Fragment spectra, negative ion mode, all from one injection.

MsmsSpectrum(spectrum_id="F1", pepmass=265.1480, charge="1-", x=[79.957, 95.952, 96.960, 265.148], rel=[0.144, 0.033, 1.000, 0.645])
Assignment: Dodecyl sulfate, CCCCCCCCCCCCOS(=O)(=O)O or a close isomer (C12H26O4S, [M-H]-). It comes off at 64 s. CE 57.
Chance of each structure for C12H26O4S [M-H]-: 0.91 Dodecyl sulfate, CCCCCCCCCCCCOS(=O)(=O)O | 0.09 other
Peaks: m/z 265.148 C12H25O4S- (precursor) | m/z 96.960 HO4S- (C12H24 lost)

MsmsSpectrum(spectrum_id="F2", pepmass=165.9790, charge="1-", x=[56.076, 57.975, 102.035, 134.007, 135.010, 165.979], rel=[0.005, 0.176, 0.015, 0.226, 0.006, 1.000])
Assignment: Best structure, with high confidence: 2-Mercaptobenzothiazole, Sc1nc2ccccc2s1 (C7H5NS2, [M-H]-). Likely class: Benzothiazoles. It comes off at 65 s. CE 57.
Chance of each structure for C7H5NS2 [M-H]-: 0.91 2-Mercaptobenzothiazole, Sc1nc2ccccc2s1 | 0.09 other
Peaks: m/z 165.979 C7H4NS2- (precursor) | m/z 134.007 C7H4NS- (S lost) | m/z 102.035 C7H4N- (S2 lost) | m/z 57.975 CNS- (C6H4S lost)

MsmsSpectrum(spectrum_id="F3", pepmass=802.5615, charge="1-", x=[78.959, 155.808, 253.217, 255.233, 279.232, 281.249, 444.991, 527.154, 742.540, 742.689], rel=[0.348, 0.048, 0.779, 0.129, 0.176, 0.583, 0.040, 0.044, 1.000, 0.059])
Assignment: Level 3: PC 16:1_18:1 | C42H80NO8P | [M+HCOO]-. It comes off at 85 s. CE 57.
Peaks: m/z 742.540 C41H77NO8P- (C2H4O2 lost) | m/z 281.249 C18H33O2- | m/z 255.233 C16H31O2- | m/z 253.217 C16H29O2- | m/z 78.959 O3P-

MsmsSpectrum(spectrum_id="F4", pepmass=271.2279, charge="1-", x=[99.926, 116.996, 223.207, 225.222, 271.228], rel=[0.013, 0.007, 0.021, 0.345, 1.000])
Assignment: Ion formula C16H31O3-; adduct and structure open. Likely class: Fatty Acyls. It comes off at 68 s. CE 57.
Peaks: m/z 271.228 C16H31O3- (precursor) | m/z 225.222 C15H29O- (CH2O2 lost) | m/z 223.207 C15H27O- (CH4O2 lost)

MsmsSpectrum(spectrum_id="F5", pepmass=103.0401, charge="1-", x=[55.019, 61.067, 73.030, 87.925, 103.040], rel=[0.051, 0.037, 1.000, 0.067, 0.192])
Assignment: Ion formula C4H7O3-; adduct and structure open. It comes off at 102 s. CE 57.
Peaks: m/z 103.040 C4H7O3- (precursor) | m/z 73.030 C3H5O2- (CH2O lost) | m/z 55.019 C3H3O- (CH4O2 lost)

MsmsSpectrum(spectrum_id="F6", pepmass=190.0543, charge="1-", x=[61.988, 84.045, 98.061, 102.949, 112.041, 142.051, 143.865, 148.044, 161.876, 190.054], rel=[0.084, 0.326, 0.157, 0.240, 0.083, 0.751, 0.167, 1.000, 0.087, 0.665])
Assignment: C7H13NO3S, seen as [M-H]-. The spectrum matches N-acetyl-dl-methionine, C(CSC)C(NC(C)=O)C(=O)O (MSI level 2). Compound class: Carboxylic acids and derivatives. It comes off at 183 s. CE 57.
Peaks: m/z 190.054 C7H12NO3S- (precursor) | m/z 148.044 C5H10NO2S- (C2H2O lost) | m/z 142.051 C6H8NO3- (CH4S lost) | m/z 112.041 C5H6NO2- (C2H6OS lost) | m/z 98.061 C5H8NO- (C2H4O2S lost) | m/z 84.045 C4H6NO- (C3H6O2S lost)

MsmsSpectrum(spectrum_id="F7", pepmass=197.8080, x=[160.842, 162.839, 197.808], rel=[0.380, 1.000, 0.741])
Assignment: Unassigned. It comes off at 163 s. CE 57.

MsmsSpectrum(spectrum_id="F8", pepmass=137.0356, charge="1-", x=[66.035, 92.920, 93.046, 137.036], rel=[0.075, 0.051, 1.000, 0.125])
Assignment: C6H5N2O2-; most likely C6H6N2O2 as [M-H]-. No structure assigned. It comes off at 98 s. CE 57.
Chance of each structure for C6H6N2O2 [M-H]-: 0.22 Urocanic acid, O=C(O)C=Cc1cnc[nH]1 | 0.06 2-aminonicotinic acid, Nc1ncccc1C(=O)O | 0.05 2-(2H-pyrimidin-5-ylidene)acetic acid, O=C(O)C=C1C=NCN=C1 | 0.04 1H-1,4-diazepine-2-carboxylic acid, O=C(O)C1=CN=CC=CN1 | 0.63 other
Peaks: m/z 137.036 C6H5N2O2- (precursor) | m/z 93.046 C5H5N2- (CO2 lost) | m/z 66.035 C4H4N- (C2HNO2 lost)

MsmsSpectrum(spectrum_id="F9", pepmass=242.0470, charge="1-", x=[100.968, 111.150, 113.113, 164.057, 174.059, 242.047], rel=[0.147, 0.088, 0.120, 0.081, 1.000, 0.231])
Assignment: Unassigned. It comes off at 145 s. CE 57.

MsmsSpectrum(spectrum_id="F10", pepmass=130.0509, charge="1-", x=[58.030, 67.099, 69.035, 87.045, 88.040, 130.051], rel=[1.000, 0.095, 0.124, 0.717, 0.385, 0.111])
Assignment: C5H8NO3-; most likely C5H9NO3 as [M-H]-. No structure assigned. It comes off at 164 s. CE 57.
Chance of each structure for C5H9NO3 [M-H]-: 0.43 N-Acetyl-beta-alanine, CC(=O)NCCC(=O)O | 0.09 N-acetylalanine, CC(=O)NC(C)C(=O)O | 0.48 other
Peaks: m/z 130.051 C5H8NO3- (precursor) | m/z 88.040 C3H6NO2- (C2H2O lost) | m/z 87.045 C4H7O2- (HNCO lost) | m/z 69.035 C4H5O- (CH3NO2 lost) | m/z 58.030 C2H4NO- (C3H4O2 lost)

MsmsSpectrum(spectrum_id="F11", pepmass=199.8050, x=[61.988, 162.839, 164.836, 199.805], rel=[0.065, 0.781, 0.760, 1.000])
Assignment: No confident match or formula. It comes off at 109 s. CE 57.

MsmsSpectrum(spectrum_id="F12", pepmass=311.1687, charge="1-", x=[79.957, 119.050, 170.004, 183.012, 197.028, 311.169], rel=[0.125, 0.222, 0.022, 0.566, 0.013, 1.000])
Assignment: Ion formula C17H27O3S-; adduct and structure open. It comes off at 77 s. CE 57.
Peaks: m/z 311.169 C17H27O3S- (precursor) | m/z 183.012 C8H7O3S- (C9H20 lost) | m/z 119.050 C8H7O- (C9H20O2S lost)

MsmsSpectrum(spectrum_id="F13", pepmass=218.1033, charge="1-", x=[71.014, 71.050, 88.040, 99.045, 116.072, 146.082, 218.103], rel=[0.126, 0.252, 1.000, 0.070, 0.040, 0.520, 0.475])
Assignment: [M-H]- of pantothenic acid (C9H17NO5); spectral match. O=C(O)CCNC(=O)C(O)C(C)(C)CO. It comes off at 205 s. CE 57.
Peaks: m/z 218.103 C9H16NO5- (precursor) | m/z 146.082 C6H12NO3- (C3H4O2 lost) | m/z 116.072 C5H10NO2- (C4H6O3 lost) | m/z 99.045 C5H7O2- (C4H9NO3 lost) | m/z 88.040 C3H6NO2- (C6H10O3 lost) | m/z 71.050 C4H7O- (C5H9NO4 lost) | m/z 71.014 C3H3O2- (C6H13NO3 lost)

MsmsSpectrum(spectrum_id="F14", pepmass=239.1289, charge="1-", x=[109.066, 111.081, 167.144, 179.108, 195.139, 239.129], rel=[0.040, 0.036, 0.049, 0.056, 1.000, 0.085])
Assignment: C13H19O4-; most likely C13H20O4 as [M-H]-. No structure assigned. It comes off at 72 s. CE 57.
Chance of each structure for C13H20O4 [M-H]-: 0.08 CC(C)CC(=O)C1=C(O)C(CC(C)C)OC1=O | 0.03 2-heptyl-4-methylidene-5-oxooxolane-3-carboxylic acid, C=C1C(=O)OC(CCCCCCC)C1C(=O)O | 0.89 other
Peaks: m/z 239.129 C13H19O4- (precursor) | m/z 195.139 C12H19O2- (CO2 lost) | m/z 179.108 C11H15O2- (C2H4O2 lost) | m/z 167.144 C11H19O- (C2O3 lost)

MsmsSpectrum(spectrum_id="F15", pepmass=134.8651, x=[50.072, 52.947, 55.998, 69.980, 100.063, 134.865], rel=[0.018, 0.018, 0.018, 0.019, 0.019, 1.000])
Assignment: Unknown. It comes off at 90 s. CE 57.

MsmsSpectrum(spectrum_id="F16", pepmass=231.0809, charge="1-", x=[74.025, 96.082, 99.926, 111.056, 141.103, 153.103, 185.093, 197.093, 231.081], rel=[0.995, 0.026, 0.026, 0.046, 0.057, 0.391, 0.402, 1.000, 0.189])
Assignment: Ion formula C9H15N2O3S-; adduct and structure open. It comes off at 142 s. CE 57.
Peaks: m/z 231.081 C9H15N2O3S- (precursor) | m/z 197.093 C9H13N2O3- (H2S lost) | m/z 185.093 C8H13N2O3- (CH2S lost) | m/z 153.103 C8H13N2O- (CH2O2S lost) | m/z 141.103 C7H13N2O- (C2H2O2S lost) | m/z 111.056 C5H7N2O- (C4H8O2S lost) | m/z 74.025 C2H4NO2- (C7H11NOS lost)

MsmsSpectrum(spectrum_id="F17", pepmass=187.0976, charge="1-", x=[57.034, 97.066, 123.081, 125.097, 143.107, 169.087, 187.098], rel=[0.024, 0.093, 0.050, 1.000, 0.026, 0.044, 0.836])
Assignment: C9H16O4, seen as [M-H]-. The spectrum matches Azelaic acid, C(CCCCCCC(=O)O)C(=O)O (MSI level 2). Belongs to Lipids and lipid-like molecules / Fatty Acyls. It comes off at 82 s. CE 57.
Peaks: m/z 187.098 C9H15O4- (precursor) | m/z 169.087 C9H13O3- (H2O lost) | m/z 143.107 C8H15O2- (CO2 lost) | m/z 125.097 C8H13O- (CH2O3 lost) | m/z 123.081 C8H11O- (CH2O2 + H2O lost) | m/z 97.066 C6H9O- (C3H6O3 lost) | m/z 57.034 C3H5O- (C6H10O3 lost)

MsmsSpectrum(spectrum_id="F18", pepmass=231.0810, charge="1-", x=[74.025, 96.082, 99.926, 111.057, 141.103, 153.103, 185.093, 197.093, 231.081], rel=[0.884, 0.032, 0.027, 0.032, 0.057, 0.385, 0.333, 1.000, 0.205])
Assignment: Ion formula C9H15N2O3S-; adduct and structure open. It comes off at 102 s. CE 57.
Peaks: m/z 231.081 C9H15N2O3S- (precursor) | m/z 197.093 C9H13N2O3- (H2S lost) | m/z 185.093 C8H13N2O3- (CH2S lost) | m/z 153.103 C8H13N2O- (CH2O2S lost) | m/z 141.103 C7H13N2O- (C2H2O2S lost) | m/z 74.025 C2H4NO2- (C7H11NOS lost)

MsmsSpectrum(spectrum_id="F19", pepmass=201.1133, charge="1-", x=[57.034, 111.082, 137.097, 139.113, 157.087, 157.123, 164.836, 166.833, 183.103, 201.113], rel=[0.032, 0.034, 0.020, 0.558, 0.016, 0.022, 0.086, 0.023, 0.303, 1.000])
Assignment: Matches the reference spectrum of Sebacic acid. Formula C10H18O4, ion [M-H]-, structure O=C(O)CCCCCCCCC(=O)O. Lipid shorthand: FA 10:1;O2. It comes off at 81 s. CE 57.
Peaks: m/z 201.113 C10H17O4- (precursor) | m/z 183.103 C10H15O3- (H2O lost) | m/z 157.123 C9H17O2- (CO2 lost) | m/z 139.113 C9H15O- (CH2O3 lost) | m/z 137.097 C9H13O- (CH2O2 + H2O lost) | m/z 111.082 C7H11O- (C3H6O3 lost) | m/z 57.034 C3H5O- (C7H12O3 lost)

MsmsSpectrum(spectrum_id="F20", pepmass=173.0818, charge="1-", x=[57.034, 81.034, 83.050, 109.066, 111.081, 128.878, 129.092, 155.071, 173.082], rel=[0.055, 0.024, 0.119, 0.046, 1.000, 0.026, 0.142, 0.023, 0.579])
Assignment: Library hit: Suberic acid; C8H14O4; [M-H]-; O=C(O)CCCCCCC(=O)O. Shorthand FA 8:1;O2. Class: Lipids and lipid-like molecules / Fatty Acyls. It comes off at 82 s. CE 57.
Peaks: m/z 173.082 C8H13O4- (precursor) | m/z 129.092 C7H13O2- (CO2 lost) | m/z 111.081 C7H11O- (CH2O3 lost) | m/z 109.066 C7H9O- (CH2O2 + H2O lost) | m/z 83.050 C5H7O- (C3H6O3 lost) | m/z 81.034 C5H5O- (C3H8O3 lost) | m/z 57.034 C3H5O- (C5H8O3 lost)

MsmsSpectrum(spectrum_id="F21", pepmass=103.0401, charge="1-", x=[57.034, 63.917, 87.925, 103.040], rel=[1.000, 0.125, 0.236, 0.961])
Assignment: Ion formula C4H7O3-; adduct and structure open. It comes off at 145 s. CE 57.
Peaks: m/z 103.040 C4H7O3- (precursor) | m/z 57.034 C3H5O- (CH2O2 lost)

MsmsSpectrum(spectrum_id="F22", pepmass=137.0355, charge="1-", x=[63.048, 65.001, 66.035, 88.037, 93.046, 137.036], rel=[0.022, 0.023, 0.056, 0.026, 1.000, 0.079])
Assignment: Ion formula C6H5N2O2-; adduct and structure open. It comes off at 211 s. CE 57.
Peaks: m/z 137.036 C6H5N2O2- (precursor) | m/z 93.046 C5H5N2- (CO2 lost) | m/z 66.035 C4H4N- (C2HNO2 lost)

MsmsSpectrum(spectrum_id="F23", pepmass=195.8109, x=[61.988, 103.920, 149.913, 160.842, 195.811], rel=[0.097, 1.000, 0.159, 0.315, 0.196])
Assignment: Not annotated. It comes off at 116 s. CE 57.

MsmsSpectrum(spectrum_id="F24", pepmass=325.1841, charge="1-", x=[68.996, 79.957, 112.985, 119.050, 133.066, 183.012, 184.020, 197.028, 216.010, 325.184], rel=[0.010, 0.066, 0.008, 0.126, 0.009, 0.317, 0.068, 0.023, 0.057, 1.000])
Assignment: C18H29O3S-; most likely C18H30O3S as [M-H]-. No structure assigned. Likely class: Benzene and substituted derivatives. It comes off at 79 s. CE 57.
Chance of each structure for C18H30O3S [M-H]-: 0.14 4-dodecan-3-ylbenzenesulfonic acid, CCCCCCCCCC(CC)c1ccc(S(=O)(=O)O)cc1 | 0.05 2-dodecan-3-ylbenzenesulfonic acid, CCCCCCCCCC(CC)c1ccccc1S(=O)(=O)O | 0.05 4-dodecan-2-ylbenzenesulfonic acid, CCCCCCCCCCC(C)c1ccc(S(=O)(=O)O)cc1 | 0.76 other
Peaks: m/z 325.184 C18H29O3S- (precursor) | m/z 197.028 C9H9O3S- (C9H20 lost) | m/z 184.020 C8H8O3S-• | m/z 183.012 C8H7O3S- (C10H22 lost) | m/z 119.050 C8H7O-

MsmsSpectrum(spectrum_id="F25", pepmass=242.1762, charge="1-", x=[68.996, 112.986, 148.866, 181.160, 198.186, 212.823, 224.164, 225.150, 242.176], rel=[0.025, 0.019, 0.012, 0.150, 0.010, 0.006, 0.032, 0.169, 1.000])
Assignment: C13H24NO3-; most likely C13H25NO3 as [M-H]-. No structure assigned. Likely class: Fatty Acyls. It comes off at 79 s. CE 57.
Chance of each structure for C13H25NO3 [M-H]-: 0.17 13-amino-13-oxotridecanoic acid, NC(=O)CCCCCCCCCCCC(=O)O (in silico) | 0.83 other
Peaks: m/z 242.176 C13H24NO3- (precursor) | m/z 225.150 C13H21O3- (NH3 lost) | m/z 198.186 C12H24NO- (CO2 lost) | m/z 181.160 C12H21O- (CH3NO2 lost)

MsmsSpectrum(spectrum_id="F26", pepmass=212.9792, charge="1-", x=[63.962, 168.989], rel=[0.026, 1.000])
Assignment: Best structure, with high confidence: PFBA, O=C(O)C(F)(F)C(F)(F)C(F)(F)F (C4HF7O2, [M-H]-). Likely class: Alkyl halides. It comes off at 63 s. CE 57.
Chance of each structure for C4HF7O2 [M-H]-: 0.94 PFBA, O=C(O)C(F)(F)C(F)(F)C(F)(F)F | 0.06 other
Peaks: m/z 168.989 C3F7- (CO2 lost)

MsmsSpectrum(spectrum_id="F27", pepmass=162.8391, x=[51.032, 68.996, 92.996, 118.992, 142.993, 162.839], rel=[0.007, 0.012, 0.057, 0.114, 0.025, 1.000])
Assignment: No confident match or formula. It comes off at 163 s. CE 57.

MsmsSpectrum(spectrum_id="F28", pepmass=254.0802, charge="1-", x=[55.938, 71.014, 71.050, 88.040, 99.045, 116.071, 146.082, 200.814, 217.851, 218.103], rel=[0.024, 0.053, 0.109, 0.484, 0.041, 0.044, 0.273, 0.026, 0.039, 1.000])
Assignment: Best structure, with high confidence: pantothenic acid, CC(C)(CO)C(O)C(=O)NCCC(=O)O (C9H17NO5, [M+Cl]-). Likely class: Organooxygen compounds. It comes off at 201 s. CE 57.
Chance of each structure for C9H17NO5 [M+Cl]-: 0.96 pantothenic acid, CC(C)(CO)C(O)C(=O)NCCC(=O)O | 0.04 other
Peaks: m/z 218.103 C9H16NO5- (HCl lost) | m/z 146.082 C6H12NO3- (C3H5ClO2 lost) | m/z 116.071 C5H10NO2- (C4H7ClO3 lost) | m/z 99.045 C5H7O2- (C4H10ClNO3 lost) | m/z 88.040 C3H6NO2- (C6H11ClO3 lost) | m/z 71.050 C4H7O- (C5H10ClNO4 lost) | m/z 71.014 C3H3O2- (C6H14ClNO3 lost)

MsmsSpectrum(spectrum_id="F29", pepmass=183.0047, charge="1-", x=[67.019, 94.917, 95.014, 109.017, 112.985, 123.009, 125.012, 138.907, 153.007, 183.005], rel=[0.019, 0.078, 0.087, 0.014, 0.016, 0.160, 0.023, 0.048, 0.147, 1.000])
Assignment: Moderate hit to 2,4-Dinitrophenol, O=[N+]([O-])c1ccc(O)c([N+](=O)[O-])c1; C6H4N2O5 as [M-H]-. The formula is firmer than the structure. Class: Benzenoids > Phenols. It comes off at 64 s. CE 57.
Peaks: m/z 183.005 C6H3N2O5- (precursor) | m/z 95.014 C5H3O2- (CN2O3 lost) | m/z 67.019 C4H3O- (C2N2O4 lost)

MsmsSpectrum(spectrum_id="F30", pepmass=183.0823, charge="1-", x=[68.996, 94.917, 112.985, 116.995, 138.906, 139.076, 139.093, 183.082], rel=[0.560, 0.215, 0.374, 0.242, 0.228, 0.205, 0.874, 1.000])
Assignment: Not annotated. It comes off at 201 s. CE 57.

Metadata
Sample origin: Homo sapiens
Mass spectrometer: Thermo Q Exactive HF hybrid Orbitrap
Sample: treatment: mock infection (DMEM only); strain: A549; material: A549 cells; time: 4 days; genotype: Human
Title: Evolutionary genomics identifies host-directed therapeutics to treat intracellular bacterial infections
